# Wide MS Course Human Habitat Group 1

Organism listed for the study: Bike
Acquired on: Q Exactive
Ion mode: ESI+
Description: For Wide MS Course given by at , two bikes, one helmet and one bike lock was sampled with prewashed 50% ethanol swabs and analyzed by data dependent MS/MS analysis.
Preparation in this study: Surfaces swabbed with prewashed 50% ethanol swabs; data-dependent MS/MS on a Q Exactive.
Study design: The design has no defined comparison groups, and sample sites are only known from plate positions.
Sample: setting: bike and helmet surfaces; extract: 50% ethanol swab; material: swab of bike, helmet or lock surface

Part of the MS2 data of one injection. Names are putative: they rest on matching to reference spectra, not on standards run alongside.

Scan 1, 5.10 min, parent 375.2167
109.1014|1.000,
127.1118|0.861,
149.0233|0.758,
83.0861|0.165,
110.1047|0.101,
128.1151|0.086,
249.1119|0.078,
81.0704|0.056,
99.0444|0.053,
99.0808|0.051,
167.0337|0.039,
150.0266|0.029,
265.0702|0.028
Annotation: Ion formula C22H31O5+; adduct and structure open. Confidence 0.96.
Fragment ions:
- m/z 249.1119 C14H17O4+
- m/z 127.1118 C8H15O+
- m/z 109.1014 C8H13+
- m/z 99.0808 C6H11O+
- m/z 99.0444 C5H7O2+
- m/z 83.0861 C6H11+
- m/z 81.0704 C6H9+

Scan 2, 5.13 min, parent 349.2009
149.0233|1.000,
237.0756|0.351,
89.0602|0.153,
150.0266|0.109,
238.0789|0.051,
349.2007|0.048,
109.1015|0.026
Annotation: Likely formula C20H28O5 ([M+H]+, ion C20H29O5+). Class: Benzene and substituted derivatives. Confidence 0.96.
Fragment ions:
- m/z 349.2007 precursor
- m/z 237.0756 C12H13O5+

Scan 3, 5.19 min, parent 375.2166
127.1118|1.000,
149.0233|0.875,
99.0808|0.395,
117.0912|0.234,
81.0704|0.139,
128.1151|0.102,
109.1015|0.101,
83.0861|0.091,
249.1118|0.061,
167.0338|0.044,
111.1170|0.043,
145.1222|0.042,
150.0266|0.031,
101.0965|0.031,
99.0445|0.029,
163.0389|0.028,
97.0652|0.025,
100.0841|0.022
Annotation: Ion formula C22H31O5+; adduct and structure open. Confidence 0.96.
Fragment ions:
- m/z 249.1118 C14H17O4+
- m/z 167.0338 C8H7O4+
- m/z 145.1222 C8H17O2+
- m/z 127.1118 C8H15O+
- m/z 117.0912 C6H13O2+
- m/z 111.1170 C8H15+
- m/z 109.1015 C8H13+
- m/z 99.0808 C6H11O+
- m/z 83.0861 C6H11+
- m/z 81.0704 C6H9+

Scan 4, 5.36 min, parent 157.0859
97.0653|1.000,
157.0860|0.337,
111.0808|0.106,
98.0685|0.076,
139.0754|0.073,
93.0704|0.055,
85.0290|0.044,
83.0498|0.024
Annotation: Ion formula C8H13O3+; adduct and structure open. Confidence 1.00.
Fragment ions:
- m/z 157.0860 precursor
- m/z 139.0754 C8H11O2+
- m/z 111.0808 C7H11O+
- m/z 97.0653 C6H9O+
- m/z 93.0704 C7H9+
- m/z 85.0290 C4H5O2+

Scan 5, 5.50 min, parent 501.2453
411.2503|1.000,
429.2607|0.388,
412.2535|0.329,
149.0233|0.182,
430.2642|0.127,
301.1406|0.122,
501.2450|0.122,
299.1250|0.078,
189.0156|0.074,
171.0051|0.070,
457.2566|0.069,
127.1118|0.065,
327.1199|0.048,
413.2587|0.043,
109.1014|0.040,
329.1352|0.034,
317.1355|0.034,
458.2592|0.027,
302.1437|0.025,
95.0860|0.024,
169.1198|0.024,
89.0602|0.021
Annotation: Likely formula C26H38O8 ([M+Na]+, ion C26H38NaO8+). Confidence 0.97.
Fragment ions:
- m/z 501.2450 precursor
- m/z 457.2566 C25H38NaO6+
- m/z 429.2607 C24H38NaO5+
- m/z 411.2503 C24H36NaO4+
- m/z 327.1199 C17H20NaO5+
- m/z 301.1406 C16H22NaO4+
- m/z 299.1250 C16H20NaO4+
- m/z 189.0156 C8H6NaO4+
- m/z 127.1118 C8H15O+

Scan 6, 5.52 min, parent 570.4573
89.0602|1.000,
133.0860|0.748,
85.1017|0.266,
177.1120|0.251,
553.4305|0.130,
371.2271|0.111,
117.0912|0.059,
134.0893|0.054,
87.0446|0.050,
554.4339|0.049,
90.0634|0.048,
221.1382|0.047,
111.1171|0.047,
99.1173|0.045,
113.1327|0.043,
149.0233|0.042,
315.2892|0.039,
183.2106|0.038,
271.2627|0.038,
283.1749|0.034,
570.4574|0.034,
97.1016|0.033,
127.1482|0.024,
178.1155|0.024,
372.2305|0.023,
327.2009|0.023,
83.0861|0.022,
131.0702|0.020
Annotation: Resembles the [M+NH4]+ spectrum of Polidocanol (CCCCCCCCCCCCOCCOCCOCCOCCOCCOCCOCCOCCOCCO, m/z 600.4681); the precursor differs by -CH2O. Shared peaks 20, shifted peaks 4. That gives C29H60O9 ([M+NH4]+). The scaffold is a hypothesis.
Fragment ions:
- m/z 570.4574 precursor
- m/z 553.4305 C29H61O9+
- m/z 371.2271 C16H35O9+
- m/z 327.2009 C14H31O8+
- m/z 283.1749 C12H27O7+
- m/z 271.2627 C17H35O2+
- m/z 221.1382 C10H21O5+
- m/z 183.2106 C13H27+
- m/z 177.1120 C8H17O4+
- m/z 133.0860 C6H13O3+
- m/z 131.0702 C6H11O3+
- m/z 127.1482 C9H19+
- m/z 117.0912 C6H13O2+
- m/z 113.1327 C8H17+
- m/z 111.1171 C8H15+
- m/z 99.1173 C7H15+
- m/z 97.1016 C7H13+
- m/z 89.0602 C4H9O2+
- m/z 87.0446 C4H7O2+
- m/z 85.1017 C6H13+
- m/z 83.0861 C6H11+

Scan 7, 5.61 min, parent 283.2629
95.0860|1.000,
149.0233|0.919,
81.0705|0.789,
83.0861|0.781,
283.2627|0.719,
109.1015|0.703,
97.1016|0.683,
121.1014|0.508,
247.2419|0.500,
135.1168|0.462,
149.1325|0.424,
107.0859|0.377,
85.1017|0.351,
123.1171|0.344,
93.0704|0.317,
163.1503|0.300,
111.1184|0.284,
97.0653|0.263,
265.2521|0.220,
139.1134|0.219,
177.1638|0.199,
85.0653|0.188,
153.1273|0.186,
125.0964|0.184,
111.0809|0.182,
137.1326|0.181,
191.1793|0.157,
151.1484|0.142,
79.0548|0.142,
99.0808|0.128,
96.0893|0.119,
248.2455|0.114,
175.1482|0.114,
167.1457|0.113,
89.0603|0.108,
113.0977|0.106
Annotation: Ion formula C18H35O2+; adduct and structure open. Confidence 1.00.
Fragment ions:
- m/z 283.2627 precursor
- m/z 265.2521 C18H33O+
- m/z 247.2419 C18H31+
- m/z 153.1273 C10H17O+
- m/z 151.1484 C11H19+
- m/z 149.1325 C11H17+
- m/z 137.1326 C10H17+
- m/z 135.1168 C10H15+
- m/z 123.1171 C9H15+
- m/z 121.1014 C9H13+
- m/z 111.0809 C7H11O+
- m/z 109.1015 C8H13+
- m/z 107.0859 C8H11+
- m/z 99.0808 C6H11O+
- m/z 97.1016 C7H13+
- m/z 97.0653 C6H9O+
- m/z 95.0860 C7H11+
- m/z 93.0704 C7H9+
- m/z 85.1017 C6H13+
- m/z 85.0653 C5H9O+
- m/z 83.0861 C6H11+
- m/z 81.0705 C6H9+
- m/z 79.0548 C6H7+

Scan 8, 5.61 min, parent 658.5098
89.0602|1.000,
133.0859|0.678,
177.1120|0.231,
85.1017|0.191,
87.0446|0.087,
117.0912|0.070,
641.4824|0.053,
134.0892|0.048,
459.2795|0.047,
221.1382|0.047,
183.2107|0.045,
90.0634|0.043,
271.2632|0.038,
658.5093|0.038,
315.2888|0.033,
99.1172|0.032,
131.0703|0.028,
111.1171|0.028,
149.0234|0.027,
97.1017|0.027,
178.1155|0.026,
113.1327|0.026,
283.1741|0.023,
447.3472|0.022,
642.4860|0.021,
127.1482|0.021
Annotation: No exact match. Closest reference: Polidocanol, CCCCCCCCCCCCOCCOCCOCCOCCOCCOCCOCCOCCOCCO ([M+NH4]+ 600.4681), shifted by +58.0419 (+C3H6O). (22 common, 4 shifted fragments) That gives C33H68O11 ([M+NH4]+). The scaffold is a hypothesis.
Fragment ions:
- m/z 658.5093 precursor
- m/z 641.4824 C33H69O11+
- m/z 315.2888 C19H39O3+
- m/z 283.1741 C12H27O7+
- m/z 271.2632 C17H35O2+
- m/z 221.1382 C10H21O5+
- m/z 177.1120 C8H17O4+
- m/z 133.0859 C6H13O3+
- m/z 131.0703 C6H11O3+
- m/z 127.1482 C9H19+
- m/z 117.0912 C6H13O2+
- m/z 113.1327 C8H17+
- m/z 111.1171 C8H15+
- m/z 99.1172 C7H15+
- m/z 97.1017 C7H13+
- m/z 89.0602 C4H9O2+
- m/z 87.0446 C4H7O2+
- m/z 85.1017 C6H13+

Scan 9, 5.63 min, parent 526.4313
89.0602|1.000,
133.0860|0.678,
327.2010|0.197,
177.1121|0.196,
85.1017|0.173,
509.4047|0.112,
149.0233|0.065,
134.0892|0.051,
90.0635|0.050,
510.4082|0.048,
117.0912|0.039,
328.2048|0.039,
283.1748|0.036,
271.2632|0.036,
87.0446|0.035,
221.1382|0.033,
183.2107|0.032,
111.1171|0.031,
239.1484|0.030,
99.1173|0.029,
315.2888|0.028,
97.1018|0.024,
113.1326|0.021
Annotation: Likely formula C27H56O8 ([M+NH4]+, ion C27H60NO8+). Class: Organooxygen compounds. Confidence 0.96.
Fragment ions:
- m/z 509.4047 C27H57O8+
- m/z 327.2010 C14H31O8+
- m/z 85.1017 C6H13+
Candidates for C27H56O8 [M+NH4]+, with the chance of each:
- CCCCCCCCCCCCCOCCOCCOCCOCCOCCOCCOCCO 0.19
- CCCCCCCCCCCC(C)OCCOCCOCCOCCOCCOCCOCCO (in silico) 0.10
- none of these 0.71

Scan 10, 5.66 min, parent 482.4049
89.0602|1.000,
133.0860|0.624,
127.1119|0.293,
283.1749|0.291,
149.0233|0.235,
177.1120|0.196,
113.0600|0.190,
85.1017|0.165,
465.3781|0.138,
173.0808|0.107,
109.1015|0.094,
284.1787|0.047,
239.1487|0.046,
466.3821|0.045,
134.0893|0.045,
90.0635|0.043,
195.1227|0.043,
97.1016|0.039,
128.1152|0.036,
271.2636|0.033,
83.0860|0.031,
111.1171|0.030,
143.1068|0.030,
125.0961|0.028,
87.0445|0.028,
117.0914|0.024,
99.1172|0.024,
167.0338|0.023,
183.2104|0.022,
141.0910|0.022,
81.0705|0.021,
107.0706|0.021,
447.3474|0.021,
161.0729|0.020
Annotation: Likely formula C25H52O7 ([M+NH4]+, ion C25H56NO7+). Class: Organooxygen compounds. Confidence 0.96.
Fragment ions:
- m/z 465.3781 C25H53O7+
- m/z 283.1749 C12H27O7+
- m/z 239.1487 C10H23O6+
- m/z 195.1227 C8H19O5+
- m/z 173.0808 C8H13O4+
- m/z 127.1119 C8H15O+
- m/z 113.0600 C6H9O2+
- m/z 109.1015 C8H13+
- m/z 85.1017 C6H13+
Candidates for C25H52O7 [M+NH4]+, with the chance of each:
- CCCCCCCCCCCCCOCCOCCOCCOCCOCCOCCO 0.30
- CC(C)CCCCCCCCCCOCCOCCOCCOCCOCCOCCO 0.12
- none of these 0.58

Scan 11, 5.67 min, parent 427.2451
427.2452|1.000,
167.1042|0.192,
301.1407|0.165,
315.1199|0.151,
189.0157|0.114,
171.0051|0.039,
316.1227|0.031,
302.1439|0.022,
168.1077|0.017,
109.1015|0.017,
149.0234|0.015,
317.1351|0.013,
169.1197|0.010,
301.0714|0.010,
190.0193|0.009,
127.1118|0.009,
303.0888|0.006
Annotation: Likely formula C24H36O5 ([M+Na]+, ion C24H36NaO5+). Class: Benzene and substituted derivatives. Confidence 0.97.
Fragment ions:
- m/z 427.2452 precursor
- m/z 317.1351 C16H22NaO5+
- m/z 315.1199 C16H20NaO5+
- m/z 301.1407 C16H22NaO4+
- m/z 189.0157 C8H6NaO4+
- m/z 169.1197 C8H18NaO2+
- m/z 167.1042 C8H16NaO2+
- m/z 127.1118 C8H15O+
- m/z 109.1015 C8H13+
Candidates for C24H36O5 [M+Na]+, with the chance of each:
- CCCCC(CC)COC(=O)c1ccccc1C(=O)OCC(CC)CCC(C)=O (in silico) 0.08
- 2-O-octanoyl 1-O-octyl benzene-1,2-dicarboxylate, CCCCCCCCOC(=O)c1ccccc1C(=O)OC(=O)CCCCCCC 0.05
- none of these 0.87

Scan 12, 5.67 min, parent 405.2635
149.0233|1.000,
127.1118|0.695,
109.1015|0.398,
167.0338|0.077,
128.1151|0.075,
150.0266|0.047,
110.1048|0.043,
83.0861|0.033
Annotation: Likely formula C24H36O5 ([M+H]+, ion C24H37O5+). Class: Benzene and substituted derivatives. Confidence 0.97.
Fragment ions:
- m/z 167.0338 C8H7O4+
- m/z 127.1118 C8H15O+
- m/z 109.1015 C8H13+

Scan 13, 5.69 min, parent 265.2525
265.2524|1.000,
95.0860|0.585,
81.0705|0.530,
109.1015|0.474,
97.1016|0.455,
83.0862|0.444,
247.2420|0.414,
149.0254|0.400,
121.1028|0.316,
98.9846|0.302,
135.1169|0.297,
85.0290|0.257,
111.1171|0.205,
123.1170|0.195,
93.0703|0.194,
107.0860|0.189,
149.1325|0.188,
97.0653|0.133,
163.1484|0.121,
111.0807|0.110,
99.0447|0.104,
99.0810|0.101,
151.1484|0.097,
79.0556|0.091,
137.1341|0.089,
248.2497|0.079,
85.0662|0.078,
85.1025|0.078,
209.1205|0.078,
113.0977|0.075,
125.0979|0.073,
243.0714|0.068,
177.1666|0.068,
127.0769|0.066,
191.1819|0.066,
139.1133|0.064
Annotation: Ion formula C18H33O+; adduct and structure open. Confidence 1.00.
Fragment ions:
- m/z 265.2524 precursor
- m/z 247.2420 C18H31+
- m/z 163.1484 C12H19+
- m/z 151.1484 C11H19+
- m/z 149.1325 C11H17+
- m/z 135.1169 C10H15+
- m/z 123.1170 C9H15+
- m/z 111.1171 C8H15+
- m/z 111.0807 C7H11O+
- m/z 109.1015 C8H13+
- m/z 107.0860 C8H11+
- m/z 99.0810 C6H11O+
- m/z 97.1016 C7H13+
- m/z 97.0653 C6H9O+
- m/z 95.0860 C7H11+
- m/z 93.0703 C7H9+
- m/z 83.0862 C6H11+
- m/z 81.0705 C6H9+

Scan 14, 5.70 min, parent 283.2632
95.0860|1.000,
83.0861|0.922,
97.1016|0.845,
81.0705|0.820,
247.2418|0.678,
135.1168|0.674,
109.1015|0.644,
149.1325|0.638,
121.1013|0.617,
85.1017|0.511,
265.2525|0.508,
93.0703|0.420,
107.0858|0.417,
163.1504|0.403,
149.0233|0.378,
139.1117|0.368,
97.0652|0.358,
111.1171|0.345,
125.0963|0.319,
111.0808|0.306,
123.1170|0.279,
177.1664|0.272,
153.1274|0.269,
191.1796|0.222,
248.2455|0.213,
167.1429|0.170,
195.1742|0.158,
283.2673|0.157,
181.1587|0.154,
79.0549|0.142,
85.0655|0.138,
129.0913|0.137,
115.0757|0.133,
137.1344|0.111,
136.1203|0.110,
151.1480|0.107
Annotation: Tentative: FA 18:1 (C18H34O2, [M+H]+). The chain is known only by its carbons and double bonds. Belongs to fatty acid.
Fragment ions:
- m/z 265.2525 C18H33O+
- m/z 247.2418 C18H31+
- m/z 195.1742 C13H23O+
- m/z 181.1587 C12H21O+
- m/z 167.1429 C11H19O+
- m/z 153.1274 C10H17O+
- m/z 151.1480 C11H19+
- m/z 149.1325 C11H17+
- m/z 139.1117 C9H15O+
- m/z 135.1168 C10H15+
- m/z 129.0913 C7H13O2+
- m/z 123.1170 C9H15+
- m/z 121.1013 C9H13+
- m/z 115.0757 C6H11O2+
- m/z 111.1171 C8H15+
- m/z 111.0808 C7H11O+
- m/z 109.1015 C8H13+
- m/z 107.0858 C8H11+
- m/z 97.1016 C7H13+
- m/z 97.0652 C6H9O+
- m/z 95.0860 C7H11+

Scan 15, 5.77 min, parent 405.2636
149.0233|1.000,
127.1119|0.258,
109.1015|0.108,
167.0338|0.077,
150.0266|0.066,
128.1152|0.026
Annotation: Likely formula C24H36O5 ([M+H]+, ion C24H37O5+). Confidence 0.87.
Fragment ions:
- m/z 167.0338 C8H7O4+
- m/z 127.1119 C8H15O+
- m/z 109.1015 C8H13+

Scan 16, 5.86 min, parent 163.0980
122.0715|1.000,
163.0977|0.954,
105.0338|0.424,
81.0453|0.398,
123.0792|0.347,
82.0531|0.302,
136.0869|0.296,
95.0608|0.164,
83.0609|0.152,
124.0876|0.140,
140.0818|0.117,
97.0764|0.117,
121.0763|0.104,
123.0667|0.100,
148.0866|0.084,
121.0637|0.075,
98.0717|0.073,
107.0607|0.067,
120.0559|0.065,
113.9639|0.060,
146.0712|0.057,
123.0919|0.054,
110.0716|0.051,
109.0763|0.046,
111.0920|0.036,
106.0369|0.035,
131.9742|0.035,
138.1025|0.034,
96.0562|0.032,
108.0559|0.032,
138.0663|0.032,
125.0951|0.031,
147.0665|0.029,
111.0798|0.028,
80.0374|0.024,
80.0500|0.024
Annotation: Ion formula C8H11N4+; adduct and structure open. Confidence 1.00.
Fragment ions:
- m/z 163.0977 precursor
- m/z 146.0712 C8H8N3+
- m/z 136.0869 C7H10N3+
- m/z 124.0876 C6H10N3+
- m/z 122.0715 C6H8N3+
- m/z 121.0763 C7H9N2+
- m/z 120.0559 C6H6N3+
- m/z 110.0716 C5H8N3+
- m/z 109.0763 C6H9N2+
- m/z 107.0607 C6H7N2+
- m/z 98.0717 C4H8N3+
- m/z 97.0764 C5H9N2+
- m/z 95.0608 C5H7N2+
- m/z 83.0609 C4H7N2+
- m/z 81.0453 C4H5N2+

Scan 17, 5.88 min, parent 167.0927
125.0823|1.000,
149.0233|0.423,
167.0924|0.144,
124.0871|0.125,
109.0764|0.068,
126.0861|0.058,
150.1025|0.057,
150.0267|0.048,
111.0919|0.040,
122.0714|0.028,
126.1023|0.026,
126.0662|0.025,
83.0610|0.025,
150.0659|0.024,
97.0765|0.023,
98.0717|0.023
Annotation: Likely formula C7H10N4O ([M+H]+, ion C7H11N4O+). Class: Organonitrogen compounds. Confidence 0.92.
Fragment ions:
- m/z 167.0924 precursor
- m/z 125.0823 C5H9N4+
- m/z 124.0871 C6H10N3+
- m/z 109.0764 C6H9N2+
Candidates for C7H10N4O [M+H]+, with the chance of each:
- CC(=O)Nc1nc(C)nc(C)n1 (in silico) 0.06
- CC(=O)Nc1nnc(C)c(C)n1 (in silico) 0.05
- N-[6-(methylamino)pyrimidin-4-yl]acetamide, CNc1cc(NC(C)=O)ncn1 0.04
- none of these 0.85

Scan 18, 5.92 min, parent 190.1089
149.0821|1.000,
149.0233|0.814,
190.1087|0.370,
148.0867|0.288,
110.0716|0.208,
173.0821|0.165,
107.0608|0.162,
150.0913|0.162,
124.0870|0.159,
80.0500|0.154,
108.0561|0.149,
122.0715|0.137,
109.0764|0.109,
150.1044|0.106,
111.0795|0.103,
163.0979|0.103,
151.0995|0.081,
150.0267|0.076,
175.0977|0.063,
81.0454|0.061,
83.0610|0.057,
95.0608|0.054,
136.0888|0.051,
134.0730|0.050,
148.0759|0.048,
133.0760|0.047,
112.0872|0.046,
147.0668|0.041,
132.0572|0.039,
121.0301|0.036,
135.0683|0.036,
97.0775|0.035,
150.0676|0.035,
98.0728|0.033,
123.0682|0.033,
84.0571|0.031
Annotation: Ion formula C9H12N5+; adduct and structure open. Confidence 0.93.
Fragment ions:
- m/z 190.1087 precursor
- m/z 173.0821 C9H9N4+
- m/z 163.0979 C8H11N4+
- m/z 149.0821 C7H9N4+
- m/z 148.0867 C8H10N3+
- m/z 147.0668 C7H7N4+
- m/z 133.0760 C8H9N2+
- m/z 124.0870 C6H10N3+
- m/z 122.0715 C6H8N3+
- m/z 112.0872 C5H10N3+
- m/z 110.0716 C5H8N3+
- m/z 109.0764 C6H9N2+
- m/z 108.0561 C5H6N3+
- m/z 107.0608 C6H7N2+
- m/z 95.0608 C5H7N2+
- m/z 83.0610 C4H7N2+
- m/z 81.0454 C4H5N2+
- m/z 80.0500 C5H6N+
